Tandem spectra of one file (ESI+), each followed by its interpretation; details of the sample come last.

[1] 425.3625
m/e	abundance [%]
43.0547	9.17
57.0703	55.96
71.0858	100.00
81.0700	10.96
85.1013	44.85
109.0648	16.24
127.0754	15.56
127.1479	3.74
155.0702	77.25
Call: Putatively DINCH (C26H48O4, [M+H]+): CC(C)CCCCCCOC(=O)C1CCCCC1C(=O)OCCCCCCC(C)C. Retention 84.5 min.

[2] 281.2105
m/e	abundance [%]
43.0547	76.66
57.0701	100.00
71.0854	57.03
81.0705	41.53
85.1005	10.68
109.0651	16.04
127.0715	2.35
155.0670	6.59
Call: Composition C17H29O3+; not identified further. (p = 0.99). Retention 83.8 min.

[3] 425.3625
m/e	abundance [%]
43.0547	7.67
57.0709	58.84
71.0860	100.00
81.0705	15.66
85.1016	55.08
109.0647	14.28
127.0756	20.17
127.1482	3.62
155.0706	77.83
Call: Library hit: DINCH; C26H48O4; [M+H]+; CC(C)CCCCCCOC(=O)C1CCCCC1C(=O)OCCCCCCC(C)C. Retention 83.4 min.

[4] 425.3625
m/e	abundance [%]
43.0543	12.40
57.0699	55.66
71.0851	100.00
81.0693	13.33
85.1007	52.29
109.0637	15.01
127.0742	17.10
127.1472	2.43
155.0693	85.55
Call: [M+H]+, C26H48O4, CC(C)CCCCCCOC(=O)C1CCCCC1C(=O)OCCCCCCC(C)C, DINCH [level 2]. Retention 83.4 min.

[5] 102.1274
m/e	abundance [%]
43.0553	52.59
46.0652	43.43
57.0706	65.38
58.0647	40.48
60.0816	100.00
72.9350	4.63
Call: Composition C6H16N+; not identified further. Class: Organonitrogen compounds. (p = 1.00). Retention 84.5 min.

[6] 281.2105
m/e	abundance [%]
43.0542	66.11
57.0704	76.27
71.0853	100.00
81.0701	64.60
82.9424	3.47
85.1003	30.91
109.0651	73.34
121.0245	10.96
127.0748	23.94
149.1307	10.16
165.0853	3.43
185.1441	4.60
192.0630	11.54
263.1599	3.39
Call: Composition C17H29O3+; not identified further. (p = 0.99). Retention 83.2 min.

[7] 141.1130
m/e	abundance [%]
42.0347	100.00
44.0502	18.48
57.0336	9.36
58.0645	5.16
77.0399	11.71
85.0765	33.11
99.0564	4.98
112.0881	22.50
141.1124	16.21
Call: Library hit: Methenamine; C6H12N4; [M+H]+; C1N2CN3CN1CN(C2)C3. Retention 84.0 min.

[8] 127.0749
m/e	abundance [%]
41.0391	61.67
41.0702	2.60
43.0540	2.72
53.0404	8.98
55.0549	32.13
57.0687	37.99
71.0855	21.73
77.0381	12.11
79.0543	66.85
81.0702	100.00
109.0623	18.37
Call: Composition C7H11O2+; not identified further. (p = 1.00). Retention 84.8 min.

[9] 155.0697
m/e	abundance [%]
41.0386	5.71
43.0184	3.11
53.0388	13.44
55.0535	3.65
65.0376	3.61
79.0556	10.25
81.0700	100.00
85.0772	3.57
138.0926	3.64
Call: Composition C8H11O3+; not identified further. (p = 1.00). Retention 84.5 min.

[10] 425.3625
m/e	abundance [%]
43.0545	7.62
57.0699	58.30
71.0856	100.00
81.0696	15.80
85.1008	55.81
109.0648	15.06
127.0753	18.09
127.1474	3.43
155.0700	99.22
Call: Putatively DINCH (C26H48O4, [M+H]+): CC(C)CCCCCCOC(=O)C1CCCCC1C(=O)OCCCCCCC(C)C. Retention 84.0 min.

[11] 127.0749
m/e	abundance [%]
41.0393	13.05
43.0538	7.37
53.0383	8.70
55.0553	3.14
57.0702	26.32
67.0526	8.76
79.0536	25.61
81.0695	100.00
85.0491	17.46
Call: Composition C7H11O2+; not identified further. (p = 1.00). Retention 83.7 min.

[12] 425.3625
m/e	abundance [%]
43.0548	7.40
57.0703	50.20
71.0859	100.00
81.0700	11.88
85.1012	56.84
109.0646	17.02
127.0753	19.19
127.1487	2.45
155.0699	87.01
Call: Neutral formula C26H48O4 ([M+H]+); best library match DINCH, SMILES C(=O)(OCCCCCCC(C)C)C1CCCCC1C(=O)OCCCCCCC(C)C. Retention 82.9 min.

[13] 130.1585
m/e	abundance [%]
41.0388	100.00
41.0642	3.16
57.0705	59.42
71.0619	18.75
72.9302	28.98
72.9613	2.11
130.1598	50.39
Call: Composition C8H20N+; not identified further. (p = 0.98). Retention 84.4 min.

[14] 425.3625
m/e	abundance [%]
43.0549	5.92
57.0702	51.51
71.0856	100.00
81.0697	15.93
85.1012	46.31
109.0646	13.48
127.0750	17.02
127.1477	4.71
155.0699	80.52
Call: DINCH, C26H48O4, [M+H]+, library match (level 2). SMILES CC(C)CCCCCCOC(=O)C1CCCCC1C(=O)OCCCCCCC(C)C. Retention 84.5 min.

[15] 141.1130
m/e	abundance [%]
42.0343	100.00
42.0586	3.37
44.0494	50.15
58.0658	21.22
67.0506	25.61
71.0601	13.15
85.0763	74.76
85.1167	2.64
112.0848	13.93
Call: Putatively Methenamine (C6H12N4, [M+H]+): N12CN3CN(C1)CN(C2)C3. Retention 82.9 min.

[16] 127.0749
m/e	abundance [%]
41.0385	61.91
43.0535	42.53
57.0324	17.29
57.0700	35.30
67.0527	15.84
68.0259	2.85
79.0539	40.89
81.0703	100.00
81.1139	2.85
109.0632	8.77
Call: Composition C7H11O2+; not identified further. (p = 1.00). Retention 84.2 min.

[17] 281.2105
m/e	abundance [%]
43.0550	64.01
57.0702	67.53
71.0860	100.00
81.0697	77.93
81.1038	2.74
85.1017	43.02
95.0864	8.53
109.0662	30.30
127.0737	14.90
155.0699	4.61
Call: Composition C17H29O3+; not identified further. (p = 0.99). Retention 83.7 min.

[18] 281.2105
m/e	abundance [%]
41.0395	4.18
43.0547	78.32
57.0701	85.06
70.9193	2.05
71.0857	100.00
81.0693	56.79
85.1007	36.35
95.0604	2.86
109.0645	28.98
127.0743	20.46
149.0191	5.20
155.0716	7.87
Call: Composition C17H29O3+; not identified further. (p = 0.99). Retention 83.2 min.

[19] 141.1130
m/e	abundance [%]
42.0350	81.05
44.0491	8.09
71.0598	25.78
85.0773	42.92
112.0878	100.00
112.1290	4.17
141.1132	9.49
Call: Tentative composition C6H13N4+. Another ion of the same compound would help confirm this. (p = 0.80). Retention 84.6 min.

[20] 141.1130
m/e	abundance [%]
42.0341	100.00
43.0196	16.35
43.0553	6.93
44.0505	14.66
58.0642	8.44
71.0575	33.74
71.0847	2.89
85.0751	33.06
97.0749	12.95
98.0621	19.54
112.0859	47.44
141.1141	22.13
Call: Methenamine, C1N2CN3CN1CN(C2)C3; C6H12N4, [M+H]+. No standard was run. (p = 0.90). Retention 82.9 min.
Ranked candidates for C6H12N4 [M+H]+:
  0.90 Methenamine, C1N2CN3CN1CN(C2)C3
  0.10 something else

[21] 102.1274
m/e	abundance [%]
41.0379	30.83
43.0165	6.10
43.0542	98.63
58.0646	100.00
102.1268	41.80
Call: Composition C6H16N+; not identified further. (p = 1.00). Retention 83.9 min.

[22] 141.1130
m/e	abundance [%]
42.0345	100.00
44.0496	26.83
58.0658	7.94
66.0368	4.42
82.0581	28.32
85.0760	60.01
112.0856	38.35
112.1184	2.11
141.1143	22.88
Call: Methenamine, C6H12N4, [M+H]+, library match (level 2). SMILES C1N2CN3CN(C2)CN1C3. Retention 84.6 min.

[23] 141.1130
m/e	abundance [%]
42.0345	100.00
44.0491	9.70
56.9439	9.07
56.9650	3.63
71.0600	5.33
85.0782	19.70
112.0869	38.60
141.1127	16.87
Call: [M+H]+, C6H12N4, C1N2CN3CN1CN(C2)C3, Methenamine [level 2]. Retention 84.0 min.

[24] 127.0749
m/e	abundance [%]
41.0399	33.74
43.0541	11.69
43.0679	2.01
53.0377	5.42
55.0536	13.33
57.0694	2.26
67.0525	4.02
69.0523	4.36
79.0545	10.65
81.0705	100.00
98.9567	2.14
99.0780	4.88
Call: C7H11O2+; most likely C7H10O2 as [M+H]+. No structure assigned. (p = 0.90). Retention 83.7 min.

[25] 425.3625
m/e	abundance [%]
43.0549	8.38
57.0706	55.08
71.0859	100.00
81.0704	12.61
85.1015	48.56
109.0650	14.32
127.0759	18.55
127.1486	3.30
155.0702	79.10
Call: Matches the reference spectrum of DINCH. Formula C26H48O4, ion [M+H]+, structure CC(C)CCCCCCOC(=O)C1CCCCC1C(=O)OCCCCCCC(C)C. Retention 84.0 min.

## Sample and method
Organism or sample type: Homo sapiens
Mass spectrometer: 6545 Q-TOF LC/MS
This injection: blank or medium control
Study: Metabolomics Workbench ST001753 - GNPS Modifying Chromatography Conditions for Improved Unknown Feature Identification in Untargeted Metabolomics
Keywords: GNPS
MassIVE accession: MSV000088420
